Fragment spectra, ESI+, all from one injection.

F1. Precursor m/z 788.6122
strong (>30%): 788.622 [C44H87NO8P+ (precursor)]
medium (5-30%): 184.072 [C5H15NO4P+]
weak (<5%): 185.080 [C9H13O4+] 429.012 490.398 [C27H57NO4P+] 491.397 [C30H53NO4+•] 492.393 492.427 493.404 598.482 [C31H69NO7P+] 599.490 599.517 [C36H72O4P+] 601.494 [C35H70O5P+] 603.541 695.328 729.483 771.665
-> PC 36:1, C44H86NO8P, [M+H]+; phosphatidylcholine by its class-specific fragments. Eluted at 9.1 min.

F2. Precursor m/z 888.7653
strong (>30%): 853.728 [C55H97O6+ loss of H2O + NH3] 888.764 [C55H102NO7+ (precursor)]
medium (5-30%): 571.473 [C37H63O4+] 575.503 [C37H67O4+] 577.519 [C37H69O4+] 597.485 871.733 [C55H99O7+ loss of NH3]
weak (<5%): 259.204 573.493 589.481 591.495 599.506 601.517 835.721
-> Ion C55H102NO7+, likely [M+NH4]+ of C55H98O7; structure open. Likely class: Glycerolipids. Confidence 0.98. Eluted at 9.1 min.

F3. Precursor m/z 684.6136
strong (>30%): 411.347 [C25H47O4+] 439.378 [C27H51O4+] 467.410 [C29H55O4+] 684.613 [C41H82NO6+ (precursor)]
medium (5-30%): 495.439 [C31H59O4+] 523.472 [C33H63O4+]
weak (<5%): 383.316 [C23H43O4+] 551.505 [C35H67O4+]
-> [M+NH4]+ of TG 38:0, C41H78O6 (rule-based lipid annotation). Eluted at 9.1 min.

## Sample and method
Sample metadata: run type: pooled QC; method: positive mode QTOF
Project: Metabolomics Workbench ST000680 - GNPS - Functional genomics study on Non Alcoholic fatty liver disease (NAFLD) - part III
